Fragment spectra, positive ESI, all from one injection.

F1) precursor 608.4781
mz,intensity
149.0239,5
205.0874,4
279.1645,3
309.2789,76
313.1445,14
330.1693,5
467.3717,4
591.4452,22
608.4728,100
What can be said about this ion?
C32H66NO9+; most likely C32H62O9 as [M+NH4]+. No structure assigned. Likely class: Fatty Acyls. RT = 173 s.
Fragment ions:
m/z 149.0239 C8H5O3+
m/z 309.2789 C20H37O2+
m/z 591.4452 C32H63O9+ (NH3 lost)
m/z 608.4728 C32H66NO9+ precursor
Possible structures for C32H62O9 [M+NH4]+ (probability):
CCCCCCCCC=CCCCCCCCC(=O)OCCOCCOCCOCCOCCOCCOCCO (in silico) 16%
none of these 84%

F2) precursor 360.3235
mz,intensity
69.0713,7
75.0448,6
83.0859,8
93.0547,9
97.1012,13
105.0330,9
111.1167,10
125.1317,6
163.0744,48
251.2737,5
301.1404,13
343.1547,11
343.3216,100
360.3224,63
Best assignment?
[M+Na]+ of FA 22:1 amide, C22H43NO. Another ion of the same compound would help confirm this. RT = 207 s.
Fragment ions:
m/z 83.0859 C6H11+
m/z 97.1012 C7H13+
m/z 111.1167 C8H15+
m/z 125.1317 C9H17+
m/z 251.2737 C18H35+ (C4H8NNaO lost)
m/z 360.3224 C22H43NNaO+ precursor

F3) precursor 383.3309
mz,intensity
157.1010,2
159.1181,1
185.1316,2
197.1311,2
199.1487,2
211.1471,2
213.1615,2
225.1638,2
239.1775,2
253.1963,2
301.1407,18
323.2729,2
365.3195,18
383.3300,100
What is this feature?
Ion formula C27H43O+; adduct and structure open. Likely class: Steroids and steroid derivatives. RT = 229 s.
Fragment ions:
m/z 157.1010 C12H13+
m/z 185.1316 C14H17+ (C13H26O lost)
m/z 197.1311 C15H17+ (C12H26O lost)
m/z 199.1487 C15H19+ (C12H24O lost)
m/z 211.1471 C16H19+ (C11H24O lost)
m/z 225.1638 C17H21+ (C10H22O lost)
m/z 253.1963 C19H25+ (C8H18O lost)
m/z 323.2729 C24H35+ (C3H8O lost)
m/z 365.3195 C27H41+ (H2O lost)
m/z 383.3300 C27H43O+ precursor
Possible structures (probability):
CC(C)CCCC(C)C1CC=C2C3=C(CCC21C)C1(C)CCC(O)CC1=CC3 as [M+H]+ 14%
Cholesta-5,7-diene-1,3-diol, CC(C)CCCC(C)C1CCC2C3=CC=C4CC(O)CC(O)C4(C)C3CCC21C as [M+H-H2O]+ 4%
7alpha,12alpha-dihydroxy-5beta-cholestan-3-one, CC(C)CCCC(C)C1CCC2C3C(O)CC4CC(=O)CCC4(C)C3CC(O)C12C as [M+H-2H2O]+ 3%
none of these 79%

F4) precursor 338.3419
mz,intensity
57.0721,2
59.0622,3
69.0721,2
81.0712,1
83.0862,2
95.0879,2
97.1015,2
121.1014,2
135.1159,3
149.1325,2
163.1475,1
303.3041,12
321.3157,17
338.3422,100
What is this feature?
Ion formula C22H44NO+; adduct and structure open. Likely class: Fatty Acyls. RT = 269 s.
Fragment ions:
m/z 83.0862 C6H11+
m/z 97.1015 C7H13+
m/z 121.1014 C9H13+
m/z 135.1159 C10H15+
m/z 149.1325 C11H17+ (C11H27NO lost)
m/z 163.1475 C12H19+ (C10H25NO lost)
m/z 303.3041 C22H39+ (H2O + NH3 lost)
m/z 321.3157 C22H41O+ (NH3 lost)
m/z 338.3422 C22H44NO+ precursor

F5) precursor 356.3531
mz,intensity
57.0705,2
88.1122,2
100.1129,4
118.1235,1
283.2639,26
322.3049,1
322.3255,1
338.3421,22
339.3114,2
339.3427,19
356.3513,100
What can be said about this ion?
Ion formula C22H46NO2+; adduct and structure open. RT = 286 s.
Fragment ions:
m/z 57.0705 C4H9+
m/z 88.1122 C5H14N+
m/z 100.1129 C6H14N+
m/z 118.1235 C6H16NO+
m/z 283.2639 C18H35O2+ (C4H11N lost)
m/z 338.3421 C22H44NO+ (H2O lost)
m/z 356.3513 C22H46NO2+ precursor
Possible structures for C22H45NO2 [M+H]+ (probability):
2-(diethylamino)ethyl hexadecanoate, CCCCCCCCCCCCCCCC(=O)OCCN(CC)CC 10%
none of these 90%

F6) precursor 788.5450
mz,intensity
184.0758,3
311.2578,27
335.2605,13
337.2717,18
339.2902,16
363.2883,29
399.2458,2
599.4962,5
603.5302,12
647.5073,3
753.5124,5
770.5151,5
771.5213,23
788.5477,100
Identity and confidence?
Level 3: PS 36:2 | C42H78NO10P | [M+H]+. Sum composition; the individual chains are not resolved. RT = 293 s.
Fragment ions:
m/z 311.2578 C19H35O3+
m/z 337.2717 C21H37O3+
m/z 339.2902 C21H39O3+
m/z 363.2883 C23H39O3+
m/z 771.5213 C42H76O10P+ (NH3 lost)
m/z 788.5477 C42H79NO10P+ precursor

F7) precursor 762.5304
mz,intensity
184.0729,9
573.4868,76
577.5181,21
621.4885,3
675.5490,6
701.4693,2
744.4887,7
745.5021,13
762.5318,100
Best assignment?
Level 3: PG 34:3 | C40H73O10P | [M+NH4]+. RT = 302 s.
Fragment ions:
m/z 573.4868 C37H65O4+ (C3H12NO6P lost)
m/z 577.5181 C37H69O4+ (C3H8NO6P lost)
m/z 745.5021 C40H74O10P+ (NH3 lost)
m/z 762.5318 C40H77NO10P+ precursor

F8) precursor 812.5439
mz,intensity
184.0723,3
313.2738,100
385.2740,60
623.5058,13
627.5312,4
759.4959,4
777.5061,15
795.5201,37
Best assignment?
Ion formula C44H79NO10P+; adduct and structure open. Likely class: Glycerophospholipids. RT = 303 s.
Fragment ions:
m/z 313.2738 C19H37O3+
m/z 385.2740 C25H37O3+
m/z 777.5061 C44H74O9P+ (H2O + NH3 lost)
m/z 795.5201 C44H76O10P+ (NH3 lost)

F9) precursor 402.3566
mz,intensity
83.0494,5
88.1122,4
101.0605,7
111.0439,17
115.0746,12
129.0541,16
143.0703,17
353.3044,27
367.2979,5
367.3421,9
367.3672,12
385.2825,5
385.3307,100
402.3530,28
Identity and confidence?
C23H48NO4+; most likely C23H44O4 as [M+NH4]+. No structure assigned. Likely class: Fatty Acyls. RT = 304 s.
Fragment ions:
m/z 83.0494 C5H7O+
m/z 101.0605 C5H9O2+
m/z 111.0439 C6H7O2+
m/z 115.0746 C6H11O2+
m/z 129.0541 C6H9O3+
m/z 143.0703 C7H11O3+
m/z 353.3044 C22H41O3+ (CH7NO lost)
m/z 385.3307 C23H45O4+ (NH3 lost)
m/z 402.3530 C23H48NO4+ precursor
Possible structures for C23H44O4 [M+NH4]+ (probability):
6-O-hexadecyl 1-O-methyl hexanedioate, CCCCCCCCCCCCCCCCOC(=O)CCCCC(=O)OC 21%
22-methoxy-22-oxodocosanoic acid, COC(=O)CCCCCCCCCCCCCCCCCCCCC(=O)O 13%
7-hexadecoxy-7-oxoheptanoic acid, CCCCCCCCCCCCCCCCOC(=O)CCCCCC(=O)O 6%
none of these 60%

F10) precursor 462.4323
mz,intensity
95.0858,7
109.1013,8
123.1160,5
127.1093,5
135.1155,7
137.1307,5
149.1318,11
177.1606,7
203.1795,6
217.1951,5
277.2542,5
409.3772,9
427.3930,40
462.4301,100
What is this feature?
Ion formula C30H56NO2+; adduct and structure open. RT = 309 s.
Fragment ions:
m/z 95.0858 C7H11+
m/z 109.1013 C8H13+
m/z 123.1160 C9H15+
m/z 149.1318 C11H17+
m/z 203.1795 C15H23+
m/z 217.1951 C16H25+
m/z 277.2542 C19H33O+ (C11H23NO lost)
m/z 427.3930 C30H51O+ (H2O + NH3 lost)
m/z 462.4301 C30H56NO2+ precursor

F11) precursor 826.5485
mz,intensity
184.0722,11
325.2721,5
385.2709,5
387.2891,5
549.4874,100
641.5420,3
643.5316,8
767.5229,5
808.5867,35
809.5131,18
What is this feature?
PI 32:1, C41H77O13P, [M+NH4]+; phosphatidylinositol by its class-specific fragments. RT = 310 s.
Fragment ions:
m/z 325.2721 C20H37O3+
m/z 387.2891 C25H39O3+
m/z 549.4874 C35H65O4+
m/z 809.5131 C41H78O13P+ (NH3 lost)

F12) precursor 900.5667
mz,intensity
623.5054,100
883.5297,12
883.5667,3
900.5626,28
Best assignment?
C47H83NO13P+; most likely C47H79O13P as [M+NH4]+. No structure assigned. Likely class: Glycerophospholipids. RT = 316 s.
Fragment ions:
m/z 883.5297 C47H80O13P+ (NH3 lost)
m/z 900.5626 C47H83NO13P+ precursor

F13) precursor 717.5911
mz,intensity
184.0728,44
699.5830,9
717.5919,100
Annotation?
[M+H]+ of SM 35:1;O2, C40H81N2O6P. RT = 340 s.
Fragment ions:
m/z 184.0728 C5H15NO4P+
m/z 699.5830 C40H80N2O5P+ (H2O lost)
m/z 717.5919 C40H82N2O6P+ precursor

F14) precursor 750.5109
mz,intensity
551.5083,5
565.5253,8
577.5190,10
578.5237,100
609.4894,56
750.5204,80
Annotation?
Fragments are those of a phosphatidylethanolamine. Mass fits PE 37:6, C42H72NO8P, as [M+H]+. Sum composition; the individual chains are not resolved. RT = 352 s.
Fragment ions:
m/z 577.5190 C37H69O4+ (C5H4NO4P lost)
m/z 609.4894 C40H65O4+ (C2H8NO4P lost)

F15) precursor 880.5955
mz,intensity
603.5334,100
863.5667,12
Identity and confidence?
phosphatidylinositol; PI 36:2; C45H83O13P; [M+NH4]+. RT = 356 s.
Fragment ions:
m/z 603.5334 C39H71O4+
m/z 863.5667 C45H84O13P+ (NH3 lost)

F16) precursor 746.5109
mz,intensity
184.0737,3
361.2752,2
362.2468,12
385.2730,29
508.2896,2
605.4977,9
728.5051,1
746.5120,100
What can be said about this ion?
Ion formula C43H73NO7P+; adduct and structure open. Likely class: Glycerophospholipids. RT = 362 s.
Fragment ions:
m/z 184.0737 C5H15NO4P+
m/z 361.2752 C23H37O3+
m/z 728.5051 C43H71NO6P+ (H2O lost)
m/z 746.5120 C43H73NO7P+ precursor

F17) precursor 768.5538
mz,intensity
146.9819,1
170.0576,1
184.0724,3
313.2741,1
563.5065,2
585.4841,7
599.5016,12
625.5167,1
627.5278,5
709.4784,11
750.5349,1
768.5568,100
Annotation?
Ion formula C41H80NNaO8P+; adduct and structure open. Likely class: Glycerophospholipids. RT = 375 s.
Fragment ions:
m/z 146.9819 C2H5NaO4P+
m/z 313.2741 C19H37O3+
m/z 709.4784 C38H71NaO8P+ (C3H9N lost)
m/z 768.5568 C41H80NNaO8P+ precursor

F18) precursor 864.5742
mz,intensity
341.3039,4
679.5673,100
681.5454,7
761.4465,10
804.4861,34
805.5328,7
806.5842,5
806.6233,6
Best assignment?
PS 42:6, C48H82NO10P, [M+H]+; phosphatidylserine by its class-specific fragments. RT = 381 s.
Fragment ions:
m/z 341.3039 C21H41O3+
m/z 805.5328 C46H78O9P+ (C2H5NO lost)

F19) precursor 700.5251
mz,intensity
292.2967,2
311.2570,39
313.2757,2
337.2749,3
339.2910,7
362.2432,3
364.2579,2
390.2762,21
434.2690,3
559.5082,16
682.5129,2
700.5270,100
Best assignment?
C39H75NO7P+; most likely C39H74NO7P as [M+H]+. No structure assigned. Likely class: Glycerophospholipids. RT = 394 s.
Fragment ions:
m/z 311.2570 C19H35O3+
m/z 337.2749 C21H37O3+
m/z 339.2910 C21H39O3+
m/z 362.2432 C18H37NO4P+
m/z 390.2762 C20H41NO4P+
m/z 434.2690 C21H41NO6P+
m/z 559.5082 C37H67O3+ (C2H8NO4P lost)
m/z 682.5129 C39H73NO6P+ (H2O lost)
m/z 700.5270 C39H75NO7P+ precursor

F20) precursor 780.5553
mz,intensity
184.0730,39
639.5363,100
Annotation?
Ion formula C44H79NO8P+; adduct and structure open. Likely class: Glycerophospholipids. RT = 403 s.
Fragment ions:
m/z 184.0730 C5H15NO4P+
m/z 639.5363 C42H71O4+ (C2H8NO4P lost)

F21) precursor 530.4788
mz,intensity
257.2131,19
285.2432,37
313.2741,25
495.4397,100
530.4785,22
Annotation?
Level 3: DG 28:0 | C31H60O5 | [M+NH4]+. RT = 404 s.
Fragment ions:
m/z 257.2131 C18H27N+•
m/z 285.2432 C17H33O3+
m/z 313.2741 C19H37O3+
m/z 495.4397 C31H59O4+ (H2O + NH3 lost)
m/z 530.4785 C31H64NO5+ precursor

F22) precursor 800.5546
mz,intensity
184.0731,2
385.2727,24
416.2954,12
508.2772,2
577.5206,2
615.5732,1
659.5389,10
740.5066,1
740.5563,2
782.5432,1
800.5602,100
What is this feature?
Ion formula C47H79NO7P+; adduct and structure open. Likely class: Glycerophospholipids. RT = 406 s.
Fragment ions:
m/z 184.0731 C5H15NO4P+
m/z 416.2954 C29H38NO+
m/z 577.5206 C37H69O4+
m/z 615.5732 C41H75O3+ (C6H4NO4P lost)
m/z 659.5389 C45H71O3+ (C2H8NO4P lost)
m/z 782.5432 C47H77NO6P+ (H2O lost)
m/z 800.5602 C47H79NO7P+ precursor

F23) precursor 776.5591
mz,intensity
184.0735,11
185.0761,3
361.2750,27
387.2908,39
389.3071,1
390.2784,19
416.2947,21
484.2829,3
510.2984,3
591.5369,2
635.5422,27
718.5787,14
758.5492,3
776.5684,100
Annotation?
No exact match. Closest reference: PE O-38:6 ([M+H]+ 750.5432), shifted by +26.0157 (+C2H2). That gives C45H78NO7P ([M+H]+). The scaffold is a hypothesis. RT = 408 s.
Fragment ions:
m/z 184.0735 C5H15NO4P+
m/z 361.2750 C23H37O3+
m/z 387.2908 C25H39O3+
m/z 510.2984 C27H45NO6P+
m/z 635.5422 C43H71O3+ (C2H8NO4P lost)
m/z 758.5492 C45H77NO6P+ (H2O lost)

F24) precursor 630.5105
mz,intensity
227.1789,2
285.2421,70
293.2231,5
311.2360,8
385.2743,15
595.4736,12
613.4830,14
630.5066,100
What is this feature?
diacylglycerol; DG 14:0_22:6; C39H64O5; [M+NH4]+. Double-bond positions are not determined. RT = 410 s.
Fragment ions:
m/z 285.2421 C17H33O3+
m/z 311.2360 C22H31O+
m/z 385.2743 C25H37O3+
m/z 595.4736 C39H63O4+ (H2O + NH3 lost)
m/z 613.4830 C39H65O5+ (NH3 lost)
m/z 630.5066 C39H68NO5+ precursor

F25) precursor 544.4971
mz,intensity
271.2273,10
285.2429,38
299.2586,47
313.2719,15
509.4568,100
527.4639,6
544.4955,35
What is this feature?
Level 3: DG 14:0_15:0 | C32H62O5 | [M+NH4]+. RT = 420 s.
Fragment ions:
m/z 271.2273 C16H31O3+
m/z 285.2429 C17H33O3+
m/z 299.2586 C18H35O3+
m/z 313.2719 C19H37O3+
m/z 509.4568 C32H61O4+ (H2O + NH3 lost)
m/z 527.4639 C32H63O5+ (NH3 lost)
m/z 544.4955 C32H66NO5+ precursor

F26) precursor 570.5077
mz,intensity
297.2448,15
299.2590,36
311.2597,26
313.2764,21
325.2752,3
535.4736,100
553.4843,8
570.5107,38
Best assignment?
Ion formula C34H68NO5+; adduct and structure open. Likely class: Glycerolipids. RT = 430 s.
Fragment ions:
m/z 297.2448 C21H31N+•
m/z 299.2590 C18H35O3+
m/z 311.2597 C19H35O3+
m/z 313.2764 C22H35N+•
m/z 535.4736 C34H63O4+ (H2O + NH3 lost)
m/z 553.4843 C34H65O5+ (NH3 lost)
m/z 570.5107 C34H68NO5+ precursor

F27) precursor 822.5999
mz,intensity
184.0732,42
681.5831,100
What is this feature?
Ion formula C47H85NO8P+; adduct and structure open. Likely class: Glycerophospholipids. RT = 436 s.
Fragment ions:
m/z 184.0732 C5H15NO4P+
m/z 681.5831 C45H77O4+ (C2H8NO4P lost)

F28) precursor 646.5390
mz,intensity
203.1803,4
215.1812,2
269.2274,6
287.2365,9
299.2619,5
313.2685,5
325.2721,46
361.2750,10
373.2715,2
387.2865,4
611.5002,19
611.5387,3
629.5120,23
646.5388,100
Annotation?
Lipid: DG 17:1_20:4 (C40H68O5, [M+NH4]+). Chain lengths come from the fragments; sn-positions and double-bond positions are open. RT = 441 s.
Fragment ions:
m/z 203.1803 C15H23+
m/z 269.2274 C20H29+
m/z 287.2365 C20H31O+
m/z 299.2619 C21H33N+•
m/z 325.2721 C20H37O3+
m/z 361.2750 C23H37O3+
m/z 387.2865 C25H39O3+
m/z 611.5002 C40H67O4+ (H2O + NH3 lost)
m/z 629.5120 C40H69O5+ (NH3 lost)
m/z 646.5388 C40H72NO5+ precursor

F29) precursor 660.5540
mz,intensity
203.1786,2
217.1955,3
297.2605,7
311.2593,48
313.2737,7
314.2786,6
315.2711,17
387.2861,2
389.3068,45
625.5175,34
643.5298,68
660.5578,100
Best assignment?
Head-group and chain ions give diacylglycerol: DG 16:1_22:4, C41H70O5, [M+NH4]+. RT = 448 s.
Fragment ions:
m/z 311.2593 C19H35O3+
m/z 313.2737 C19H37O3+
m/z 389.3068 C25H41O3+
m/z 625.5175 C41H69O4+ (H2O + NH3 lost)
m/z 643.5298 C41H71O5+ (NH3 lost)
m/z 660.5578 C41H74NO5+ precursor

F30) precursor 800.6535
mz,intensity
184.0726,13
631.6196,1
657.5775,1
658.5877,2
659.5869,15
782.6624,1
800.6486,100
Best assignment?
[M+H]+ of PC O-38:2, C46H90NO7P (rule-based lipid annotation). Sum composition; the individual chains are not resolved. RT = 457 s.
Fragment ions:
m/z 184.0726 C5H15NO4P+
m/z 658.5877 C39H81NO4P+ (C7H10O3 lost)
m/z 800.6486 C46H91NO7P+ precursor

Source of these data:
Organism or sample type: Mus musculus
Study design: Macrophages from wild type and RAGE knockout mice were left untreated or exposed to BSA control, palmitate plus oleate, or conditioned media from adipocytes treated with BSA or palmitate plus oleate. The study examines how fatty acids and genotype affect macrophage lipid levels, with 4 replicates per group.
Material: macrophages
Method: QTOF positive mode
Treatment: adipocyte conditioned medium, palmitate + oleate
Genotype: wild type
Study: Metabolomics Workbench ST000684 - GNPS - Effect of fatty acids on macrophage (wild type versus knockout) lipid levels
